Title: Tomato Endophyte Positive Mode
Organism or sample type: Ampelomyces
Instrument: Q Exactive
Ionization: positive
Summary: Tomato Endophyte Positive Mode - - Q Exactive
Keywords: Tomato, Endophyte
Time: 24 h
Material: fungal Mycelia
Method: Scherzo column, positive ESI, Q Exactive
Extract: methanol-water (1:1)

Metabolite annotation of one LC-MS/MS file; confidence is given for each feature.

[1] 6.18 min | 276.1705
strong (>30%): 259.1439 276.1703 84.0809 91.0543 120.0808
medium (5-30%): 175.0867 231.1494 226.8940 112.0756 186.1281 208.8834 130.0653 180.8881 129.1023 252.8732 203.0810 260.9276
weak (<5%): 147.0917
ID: Ion C15H22N3O2+, likely [M+H]+ of C15H21N3O2; structure open.
Peak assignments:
  84.0809 C5H10N+
  91.0543 C7H7+
  112.0756 C6H10NO+
  120.0808 C8H10N+
  129.1023 C6H13N2O+
  130.0653 C9H8N+
  147.0917 C9H11N2+
  175.0867 C10H11N2O+
  186.1281 C13H16N+
  203.0810 C11H11N2O2+
  231.1494 C14H19N2O+
  259.1439 C15H19N2O2+
  276.1703 C15H22N3O2+ (precursor)
Candidates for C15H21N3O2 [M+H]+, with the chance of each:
  3-(4-aminobutyl)-6-benzylpiperazine-2,5-dione, NCCCCC1NC(=O)C(Cc2ccccc2)NC1=O, p=0.37
  other, p=0.63

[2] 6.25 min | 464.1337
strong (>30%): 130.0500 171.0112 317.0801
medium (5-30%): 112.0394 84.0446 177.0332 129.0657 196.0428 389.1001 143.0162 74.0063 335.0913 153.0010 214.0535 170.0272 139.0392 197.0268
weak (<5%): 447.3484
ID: Ion C17H26N3O10S+, likely [M+H]+ of C17H25N3O10S; structure open.
Peak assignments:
  74.0063 C2H4NS+
  84.0446 C4H6NO+
  112.0394 C5H6NO2+
  129.0657 C5H9N2O2+
  130.0500 C5H8NO3+
  139.0392 C7H7O3+
  143.0162 C6H7O2S+
  153.0010 C7H5O2S+
  170.0272 C7H8NO2S+
  171.0112 C7H7O3S+
  196.0428 C9H10NO2S+
  197.0268 C9H9O3S+
  214.0535 C9H12NO3S+
  317.0801 C12H17N2O6S+
  335.0913 C12H19N2O7S+
  389.1001 C15H21N2O8S+

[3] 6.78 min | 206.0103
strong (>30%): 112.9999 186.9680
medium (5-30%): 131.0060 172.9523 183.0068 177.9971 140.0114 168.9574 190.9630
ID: No confident match or formula.

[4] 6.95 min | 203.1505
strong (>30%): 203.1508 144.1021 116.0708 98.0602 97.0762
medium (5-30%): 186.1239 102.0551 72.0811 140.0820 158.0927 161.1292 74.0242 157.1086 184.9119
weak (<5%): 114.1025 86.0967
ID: Ion C8H19N4O2+, likely [M+H]+ of C8H18N4O2; structure open.
Peak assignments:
  72.0811 C4H10N+
  74.0242 C2H4NO2+
  86.0967 C5H12N+
  97.0762 C5H9N2+
  98.0602 C5H8NO+
  102.0551 C4H8NO2+
  114.1025 C5H12N3+
  116.0708 C5H10NO2+
  140.0820 C6H10N3O+
  144.1021 C7H14NO2+
  157.1086 C6H13N4O+
  158.0927 C6H12N3O2+
  161.1292 C7H17N2O2+
  186.1239 C8H16N3O2+
  203.1508 C8H19N4O2+ (precursor)

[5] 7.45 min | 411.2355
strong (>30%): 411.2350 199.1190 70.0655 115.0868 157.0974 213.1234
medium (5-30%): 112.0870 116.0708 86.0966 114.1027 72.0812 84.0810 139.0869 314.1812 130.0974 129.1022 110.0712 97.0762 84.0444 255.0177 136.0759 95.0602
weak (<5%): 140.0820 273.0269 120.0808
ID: Ion C18H31N6O5+, likely [M+H]+ of C18H30N6O5; structure open. Likely class: Polypeptides.
Peak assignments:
  70.0655 C4H8N+
  72.0812 C4H10N+
  84.0444 C4H6NO+
  84.0810 C5H10N+
  86.0966 C5H12N+
  95.0602 C5H7N2+
  97.0762 C5H9N2+
  110.0712 C5H8N3+
  112.0870 C5H10N3+
  114.1027 C5H12N3+
  115.0868 C5H11N2O+
  116.0708 C5H10NO2+
  120.0808 C8H10N+
  129.1022 C6H13N2O+
  130.0974 C5H12N3O+
  136.0759 C8H10NO+
  139.0869 C7H11N2O+
  140.0820 C6H10N3O+
  157.0974 C7H13N2O2+
  199.1190 C8H15N4O2+
  213.1234 C10H17N2O3+
  314.1812 C13H24N5O4+
  411.2350 C18H31N6O5+ (precursor)
Candidates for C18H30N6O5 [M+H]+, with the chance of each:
  CC(=O)NC(CCCNC(=N)N)C(=O)N1CCCC1C(=O)N1CCCC1C(=O)O (in silico), p=0.16
  other, p=0.84

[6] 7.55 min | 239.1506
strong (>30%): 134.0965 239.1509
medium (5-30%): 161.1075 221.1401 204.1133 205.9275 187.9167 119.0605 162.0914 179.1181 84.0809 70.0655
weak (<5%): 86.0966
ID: The ion is C11H19N4O2+.
Peak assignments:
  70.0655 C4H8N+
  84.0809 C5H10N+
  86.0966 C5H12N+
  119.0605 C7H7N2+
  134.0965 C9H12N+
  161.1075 C10H13N2+
  162.0914 C10H12NO+
  179.1181 C10H15N2O+
  204.1133 C11H14N3O+
  239.1509 C11H19N4O2+ (precursor)

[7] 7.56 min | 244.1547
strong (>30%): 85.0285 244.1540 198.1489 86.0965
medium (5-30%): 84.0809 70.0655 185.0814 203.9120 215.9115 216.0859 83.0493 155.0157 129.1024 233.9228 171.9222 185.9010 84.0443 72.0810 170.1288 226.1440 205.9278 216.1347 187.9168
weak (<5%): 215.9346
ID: acylcarnitine; CAR 5:1; C12H21NO4; [M+H]+.
Peak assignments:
  70.0655 C4H8N+
  72.0810 C4H10N+
  83.0493 C5H7O+
  84.0443 C4H6NO+
  84.0809 C5H10N+
  85.0285 C4H5O2+
  86.0965 C5H12N+
  185.0814 C9H13O4+
  198.1489 C11H20NO2+
  226.1440 C12H20NO3+
  244.1540 C12H22NO4+ (precursor)

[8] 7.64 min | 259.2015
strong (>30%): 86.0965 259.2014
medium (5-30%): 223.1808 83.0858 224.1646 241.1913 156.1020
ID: Ion C13H27N2O3+, likely [M+H]+ of C13H26N2O3; structure open.
Peak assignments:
  83.0858 C6H11+
  86.0965 C5H12N+
  156.1020 C8H14NO2+
  223.1808 C13H23N2O+
  224.1646 C13H22NO2+
  241.1913 C13H25N2O2+
  259.2014 C13H27N2O3+ (precursor)
Candidates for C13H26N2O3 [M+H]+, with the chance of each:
  NCCCCCNC(=O)CCCCCCC(=O)O (in silico), p=0.16
  other, p=0.84

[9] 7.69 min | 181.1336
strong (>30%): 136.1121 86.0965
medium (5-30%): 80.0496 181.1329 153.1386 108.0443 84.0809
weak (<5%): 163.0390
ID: Ion C10H17N2O+, likely [M+H]+ of C10H16N2O; structure open.
Peak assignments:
  80.0496 C5H6N+
  84.0809 C5H10N+
  86.0965 C5H12N+
  108.0443 C6H6NO+
  136.1121 C9H14N+
  153.1386 C9H17N2+
  181.1329 C10H17N2O+ (precursor)
Candidates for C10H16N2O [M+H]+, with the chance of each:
  NCCCCCn1cccc1C=O (in silico), p=0.19
  other, p=0.81

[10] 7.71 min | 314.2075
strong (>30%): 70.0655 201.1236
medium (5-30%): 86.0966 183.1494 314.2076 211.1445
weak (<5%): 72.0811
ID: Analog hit: diprotin A | CCC(C)C(N)C(=O)N1CCCC1C(=O)NC(C(=O)O)C(C)CC | [M+H]+ | delta -28.0313 | -C2H4. Formula C15H27N3O4, [M+H]+.
Peak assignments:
  70.0655 C4H8N+
  86.0966 C5H12N+
  183.1494 C10H19N2O+
  201.1236 C9H17N2O3+
  211.1445 C11H19N2O2+
  314.2076 C15H28N3O4+ (precursor)

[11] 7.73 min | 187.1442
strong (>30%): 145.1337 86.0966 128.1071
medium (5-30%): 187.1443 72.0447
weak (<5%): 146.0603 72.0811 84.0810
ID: N-(5-acetamidopentyl)acetamide, C9H18N2O2, [M+H]+, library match (level 2). SMILES CC(=O)NCCCCCNC(C)=O.
Peak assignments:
  72.0447 C3H6NO+
  86.0966 C5H12N+
  128.1071 C7H14NO+ (*CCCCCNC(C)=O)
  145.1337 C7H17N2O+
  187.1443 C9H19N2O2+ (precursor)

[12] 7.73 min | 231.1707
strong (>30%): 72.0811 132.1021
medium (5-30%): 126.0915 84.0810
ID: Ion C11H23N2O3+, likely [M+H]+ of C11H22N2O3; structure open. Likely class: Carboxylic acids and derivatives.
Peak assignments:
  72.0811 C4H10N+
  84.0810 C5H10N+
  126.0915 C7H12NO+
  132.1021 C6H14NO2+
Candidates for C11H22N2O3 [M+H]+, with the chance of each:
  Valylleucine, CC(C)CC(NC(=O)C(N)C(C)C)C(=O)O, p=0.08
  ValylIsoleucine, CCC(C)C(NC(=O)C(N)C(C)C)C(=O)O, p=0.05
  other, p=0.87
